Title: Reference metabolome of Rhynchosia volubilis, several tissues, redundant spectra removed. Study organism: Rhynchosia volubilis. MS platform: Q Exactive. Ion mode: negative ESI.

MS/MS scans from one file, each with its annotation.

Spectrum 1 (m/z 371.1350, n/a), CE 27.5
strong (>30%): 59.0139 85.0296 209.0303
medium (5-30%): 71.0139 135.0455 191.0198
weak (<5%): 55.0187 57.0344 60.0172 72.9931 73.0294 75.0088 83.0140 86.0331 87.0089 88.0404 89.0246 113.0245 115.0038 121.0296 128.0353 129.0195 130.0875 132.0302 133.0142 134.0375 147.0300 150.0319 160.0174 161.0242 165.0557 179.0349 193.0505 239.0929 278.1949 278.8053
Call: Likely formula C17H24O9 ([M-H]-, ion C17H23O9-). Estimated probability 0.89.
Fragment ions: 209.0303 C6H9O8-; 191.0198 C6H7O7-; 135.0455 C8H7O2-; 85.0296 C4H5O2-; 71.0139 C3H3O2-; 59.0139 C2H3O2-

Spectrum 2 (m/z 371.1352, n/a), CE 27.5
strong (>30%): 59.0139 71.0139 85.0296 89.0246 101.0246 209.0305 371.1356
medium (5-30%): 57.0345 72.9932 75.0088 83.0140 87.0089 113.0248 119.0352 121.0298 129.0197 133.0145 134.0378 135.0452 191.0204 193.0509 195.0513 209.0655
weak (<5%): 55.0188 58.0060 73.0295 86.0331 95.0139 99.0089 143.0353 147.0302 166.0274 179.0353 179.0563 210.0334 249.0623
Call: Likely formula C17H24O9 ([M-H]-, ion C17H23O9-). Estimated probability 0.87.
Fragment ions: 371.1356 C17H23O9- precursor; 209.0305 C6H9O8-; 195.0513 C6H11O7-; 193.0509 C10H9O4-; 191.0204 C6H7O7-; 179.0353 C9H7O4-; 135.0452 C8H7O2-; 134.0378 C8H6O2-•; 133.0145 C4H5O5-; 129.0197 C5H5O4-; 121.0298 C7H5O2-; 119.0352 C4H7O4-; 113.0248 C5H5O3-; 101.0246 C4H5O3-; 95.0139 C5H3O2-; 89.0246 C3H5O3-; 87.0089 C3H3O3-; 85.0296 C4H5O2-; 83.0140 C4H3O2-; 75.0088 C2H3O3-; 72.9932 C2HO3-; 71.0139 C3H3O2-; 59.0139 C2H3O2-; 57.0345 C3H5O-

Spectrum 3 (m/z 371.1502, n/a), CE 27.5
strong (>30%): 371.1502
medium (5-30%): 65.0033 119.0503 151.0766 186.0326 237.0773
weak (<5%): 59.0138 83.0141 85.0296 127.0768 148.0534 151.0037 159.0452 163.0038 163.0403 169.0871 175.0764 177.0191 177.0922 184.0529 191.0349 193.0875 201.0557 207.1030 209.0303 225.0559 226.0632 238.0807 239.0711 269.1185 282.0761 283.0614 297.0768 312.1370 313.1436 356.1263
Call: The ion is C21H23O6-. Estimated probability 0.99.
Fragment ions: 371.1502 C21H23O6- precursor; 356.1263 C20H20O6-•; 312.1370 C19H20O4-•; 297.0768 C17H13O5- (C4H10O lost); 283.0614 C16H11O5- (C5H12O lost); 269.1185 C17H17O3-; 239.0711 C15H11O3-; 237.0773 C12H13O5-; 226.0632 C14H10O3-•; 225.0559 C14H9O3-; 207.1030 C12H15O3-; 201.0557 C12H9O3-; 193.0875 C11H13O3-; 191.0349 C10H7O4-; 186.0326 C11H6O3-•; 184.0529 C12H8O2-•; 177.0922 C11H13O2-; 177.0191 C9H5O4-; 175.0764 C11H11O2-; 169.0871 C9H13O3-; 163.0403 C9H7O3-; 159.0452 C10H7O2-; 151.0766 C9H11O2-; 148.0534 C9H8O2-•; 127.0768 C7H11O2-; 119.0503 C8H7O-; 85.0296 C4H5O2-; 83.0141 C4H3O2-; 65.0033 C4HO-; 59.0138 C2H3O2-

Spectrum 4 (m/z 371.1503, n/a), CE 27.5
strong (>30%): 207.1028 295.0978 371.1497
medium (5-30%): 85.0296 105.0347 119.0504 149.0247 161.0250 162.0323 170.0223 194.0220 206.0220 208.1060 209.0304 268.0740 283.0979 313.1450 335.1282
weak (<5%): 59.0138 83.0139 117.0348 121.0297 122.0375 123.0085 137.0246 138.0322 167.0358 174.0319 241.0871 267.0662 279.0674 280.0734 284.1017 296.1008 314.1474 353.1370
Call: The ion is C21H23O6-. Estimated probability 1.00.
Fragment ions: 371.1497 C21H23O6- precursor; 313.1450 C19H21O4- (C2H2O2 lost); 295.0978 C18H15O4- (C3H8O2 lost); 283.0979 C17H15O4- (C4H8O2 lost); 268.0740 C16H12O4-•; 267.0662 C16H11O4-; 207.1028 C12H15O3-; 194.0220 C9H6O5-•; 170.0223 C7H6O5-•; 162.0323 C9H6O3-•; 161.0250 C9H5O3-; 149.0247 C8H5O3-; 137.0246 C7H5O3-; 119.0504 C8H7O-; 117.0348 C8H5O-; 105.0347 C7H5O-; 85.0296 C4H5O2-; 83.0139 C4H3O2-; 59.0138 C2H3O2-

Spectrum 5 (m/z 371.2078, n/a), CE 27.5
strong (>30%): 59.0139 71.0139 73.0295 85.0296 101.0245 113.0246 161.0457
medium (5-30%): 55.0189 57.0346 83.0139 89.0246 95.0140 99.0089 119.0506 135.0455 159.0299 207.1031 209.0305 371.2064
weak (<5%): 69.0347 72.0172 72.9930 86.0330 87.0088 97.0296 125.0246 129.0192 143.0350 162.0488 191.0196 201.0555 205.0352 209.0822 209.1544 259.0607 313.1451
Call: Likely formula C19H32O7 ([M-H]-, ion C19H31O7-). Estimated probability 0.98.
Fragment ions: 371.2064 C19H31O7- precursor; 209.0822 C11H13O4-; 207.1031 C12H15O3-; 161.0457 C6H9O5-; 159.0299 C6H7O5-; 143.0350 C6H7O4-; 135.0455 C8H7O2-; 125.0246 C6H5O3-; 119.0506 C8H7O-; 113.0246 C5H5O3-; 101.0245 C4H5O3-; 99.0089 C4H3O3-; 95.0140 C5H3O2-; 89.0246 C3H5O3-; 87.0088 C3H3O3-; 85.0296 C4H5O2-; 83.0139 C4H3O2-; 73.0295 C3H5O2-; 71.0139 C3H3O2-; 59.0139 C2H3O2-; 57.0346 C3H5O-; 55.0189 C3H3O-

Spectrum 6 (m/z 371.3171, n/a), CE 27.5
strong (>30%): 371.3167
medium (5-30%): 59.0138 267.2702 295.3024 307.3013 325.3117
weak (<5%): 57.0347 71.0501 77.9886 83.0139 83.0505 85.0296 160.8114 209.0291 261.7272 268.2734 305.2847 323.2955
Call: The ion is C22H43O4-. Likely class: Fatty Acyls. Estimated probability 1.00.
Fragment ions: 371.3167 C22H43O4- precursor; 325.3117 C21H41O2- (CH2O2 lost); 323.2955 C21H39O2- (CH4O2 lost); 307.3013 C21H39O- (CH2O2 + H2O lost); 305.2847 C21H37O- (CH6O3 lost); 267.2702 C18H35O-; 85.0296 C4H5O2-; 83.0505 C5H7O-; 83.0139 C4H3O2-; 71.0501 C4H7O-; 59.0138 C2H3O2-; 57.0347 C3H5O-

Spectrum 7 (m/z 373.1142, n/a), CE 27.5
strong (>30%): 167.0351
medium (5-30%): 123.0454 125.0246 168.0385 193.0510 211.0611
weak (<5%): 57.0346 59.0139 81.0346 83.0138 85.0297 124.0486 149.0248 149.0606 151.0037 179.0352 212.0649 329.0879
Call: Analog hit: Phloracetophenone 4'-O-glucoside | CC(=O)c1c(O)cc(OC2OC(CO)C(O)C(O)C2O)cc1O | [M-H]- | delta +44.0262 | +C2H4O. (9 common, 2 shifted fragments) So [M-H]- of C16H22O10. Treat the relationship as a lead only.
Fragment ions: 329.0879 C14H17O9- (C2H4O lost); 211.0611 C10H11O5-; 193.0510 C10H9O4-; 179.0352 C9H7O4-; 167.0351 C8H7O4-; 149.0248 C8H5O3-; 125.0246 C6H5O3-; 123.0454 C7H7O2-; 85.0297 C4H5O2-; 83.0138 C4H3O2-; 81.0346 C5H5O-; 59.0139 C2H3O2-; 57.0346 C3H5O-

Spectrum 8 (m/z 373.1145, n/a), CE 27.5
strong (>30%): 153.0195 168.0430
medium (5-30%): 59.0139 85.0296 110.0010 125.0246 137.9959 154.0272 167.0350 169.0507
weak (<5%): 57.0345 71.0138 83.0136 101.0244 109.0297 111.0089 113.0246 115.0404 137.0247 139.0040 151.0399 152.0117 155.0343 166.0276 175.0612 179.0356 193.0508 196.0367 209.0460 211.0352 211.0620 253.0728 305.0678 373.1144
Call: Likely formula C16H22O10 ([M-H]-, ion C16H21O10-). Estimated probability 0.99.
Fragment ions: 373.1144 C16H21O10- precursor; 169.0507 C8H9O4-; 168.0430 C8H8O4-•; 167.0350 C8H7O4-; 153.0195 C7H5O4-; 125.0246 C6H5O3-; 85.0296 C4H5O2-; 59.0139 C2H3O2-
